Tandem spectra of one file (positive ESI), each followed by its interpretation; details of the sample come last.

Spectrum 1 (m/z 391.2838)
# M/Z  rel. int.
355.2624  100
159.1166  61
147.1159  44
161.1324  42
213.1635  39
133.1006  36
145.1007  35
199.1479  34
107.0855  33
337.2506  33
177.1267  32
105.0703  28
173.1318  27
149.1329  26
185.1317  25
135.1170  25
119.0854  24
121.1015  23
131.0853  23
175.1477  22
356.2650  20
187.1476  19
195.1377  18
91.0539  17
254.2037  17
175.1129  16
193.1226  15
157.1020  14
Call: The ion is C24H39O4+. Class: Steroids and steroid derivatives. RT = 147 s.
Annotated peaks: 91.0539 C7H7+; 105.0703 C8H9+; 107.0855 C8H11+; 119.0854 C9H11+; 121.1015 C9H13+; 131.0853 C10H11+; 133.1006 C10H13+; 135.1170 C10H15+; 145.1007 C11H13+; 147.1159 C11H15+; 149.1329 C11H17+; 157.1020 C12H13+; 159.1166 C12H15+; 161.1324 C12H17+; 173.1318 C13H17+; 175.1477 C13H19+; 177.1267 C12H17O+; 185.1317 C14H17+; 187.1476 C14H19+; 193.1226 C12H17O2+; 195.1377 C12H19O2+; 199.1479 C15H19+; 213.1635 C16H21+; 254.2037 C19H26+•; 337.2506 C24H33O+ (3 H2O lost); 355.2624 C24H35O2+ (2 H2O lost)

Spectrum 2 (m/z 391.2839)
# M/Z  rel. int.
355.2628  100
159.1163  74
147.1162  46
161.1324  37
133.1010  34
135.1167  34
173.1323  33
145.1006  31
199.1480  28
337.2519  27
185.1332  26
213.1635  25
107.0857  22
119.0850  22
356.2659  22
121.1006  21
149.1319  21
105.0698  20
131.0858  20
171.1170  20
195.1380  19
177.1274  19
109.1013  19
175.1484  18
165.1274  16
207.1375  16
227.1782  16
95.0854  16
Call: The ion is C24H39O4+. Class: Steroids and steroid derivatives. RT = 146 s.
Annotated peaks: 95.0854 C7H11+; 105.0698 C8H9+; 107.0857 C8H11+; 109.1013 C8H13+; 119.0850 C9H11+; 121.1006 C9H13+; 131.0858 C10H11+; 133.1010 C10H13+; 135.1167 C10H15+; 145.1006 C11H13+; 147.1162 C11H15+; 149.1319 C11H17+; 159.1163 C12H15+; 161.1324 C12H17+; 165.1274 C11H17O+; 171.1170 C13H15+; 173.1323 C13H17+; 175.1484 C13H19+; 177.1274 C12H17O+; 185.1332 C14H17+; 195.1380 C12H19O2+; 199.1480 C15H19+; 207.1375 C13H19O2+; 213.1635 C16H21+; 227.1782 C17H23+; 337.2519 C24H33O+ (3 H2O lost); 355.2628 C24H35O2+ (2 H2O lost)

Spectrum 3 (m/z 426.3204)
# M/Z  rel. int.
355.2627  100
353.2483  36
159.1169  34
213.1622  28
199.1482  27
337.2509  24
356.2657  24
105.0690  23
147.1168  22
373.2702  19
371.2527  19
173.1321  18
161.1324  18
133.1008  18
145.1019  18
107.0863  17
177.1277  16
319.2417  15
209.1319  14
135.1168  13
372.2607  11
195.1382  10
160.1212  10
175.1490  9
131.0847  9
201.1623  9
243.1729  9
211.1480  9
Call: Muricholic acid, CC(CCC(=O)O)C1CCC2C3C(O)C(O)C4CC(O)CCC4(C)C3CCC12C or a close isomer (C24H40O5, [M+NH4]+). Class: Steroids and steroid derivatives. RT = 152 s.
Annotated peaks: 105.0690 C8H9+; 107.0863 C8H11+; 131.0847 C10H11+; 133.1008 C10H13+; 135.1168 C10H15+; 145.1019 C11H13+; 147.1168 C11H15+; 159.1169 C12H15+; 161.1324 C12H17+; 173.1321 C13H17+; 175.1490 C13H19+; 177.1277 C12H17O+; 195.1382 C12H19O2+; 199.1482 C15H19+; 209.1319 C16H17+; 211.1480 C16H19+; 337.2509 C24H33O+ (H11NO4 lost); 355.2627 C24H35O2+ (H9NO3 lost)
Candidates for C24H40O5 [M+NH4]+, with the chance of each: Muricholic acid, CC(CCC(=O)O)C1CCC2C3C(O)C(O)C4CC(O)CCC4(C)C3CCC12C (0.48); 3beta,5alpha,6beta-Trihydroxycholan-24-oic Acid, CC(CCC(=O)O)C1CCC2C3CC(O)C4(O)CC(O)CCC4(C)C3CCC12C (0.06); 3a,4b,7a-trihydroxy-5b-cholanoic acid, CC(CCC(=O)O)C1CCC2C3C(O)CC4C(O)C(O)CCC4(C)C3CCC12C (0.06); CC(CCC(=O)O)C1CCC2C3C(O)CC4CC(O)CCC4(C)C3C(O)CC12C (0.05); cholic acid, CC(CCC(=O)O)C1CCC2C3C(O)CC4CC(O)CCC4(C)C3CC(O)C12C (0.05); something else (0.30)

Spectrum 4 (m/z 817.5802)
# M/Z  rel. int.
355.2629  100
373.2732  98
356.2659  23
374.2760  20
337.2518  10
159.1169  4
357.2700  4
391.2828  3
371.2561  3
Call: The ion is C48H81O10+. Class: Steroids and steroid derivatives. RT = 144 s.
Annotated peaks: 159.1169 C12H15+; 337.2518 C24H33O+; 355.2629 C24H35O2+; 373.2732 C24H37O3+
Candidates for C24H40O5 [2M+H]+, with the chance of each: cholic acid, CC(CCC(=O)O)C1CCC2C3C(O)CC4CC(O)CCC4(C)C3CC(O)C12C (0.30); something else (0.70)

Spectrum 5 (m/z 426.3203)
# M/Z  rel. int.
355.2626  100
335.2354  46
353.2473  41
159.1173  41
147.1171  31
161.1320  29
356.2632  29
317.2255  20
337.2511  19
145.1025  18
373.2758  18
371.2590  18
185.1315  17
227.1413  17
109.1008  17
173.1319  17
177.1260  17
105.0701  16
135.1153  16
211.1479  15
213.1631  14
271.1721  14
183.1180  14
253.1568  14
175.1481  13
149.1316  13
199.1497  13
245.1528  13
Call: Level 3: C24H40O5 | [M+NH4]+ | cholic acid or isomer | C12CCC(C(C)CCC(=O)O)C1(C)C(O)CC1C2C(O)CC2CC(O)CCC21C. RT = 148 s.
Annotated peaks: 105.0701 C8H9+; 109.1008 C8H13+; 147.1171 C11H15+; 159.1173 C12H15+; 161.1320 C12H17+; 173.1319 C13H17+; 175.1481 C13H19+; 185.1315 C14H17+; 211.1479 C16H19+; 213.1631 C16H21+; 337.2511 C24H33O+ (H11NO4 lost); 355.2626 C24H35O2+ (H9NO3 lost)

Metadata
Organism: Mus musculus
Acquired on: impact
Sample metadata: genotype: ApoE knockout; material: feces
Project: ApoE-Knockout Mice Hypoxia Antibiotics
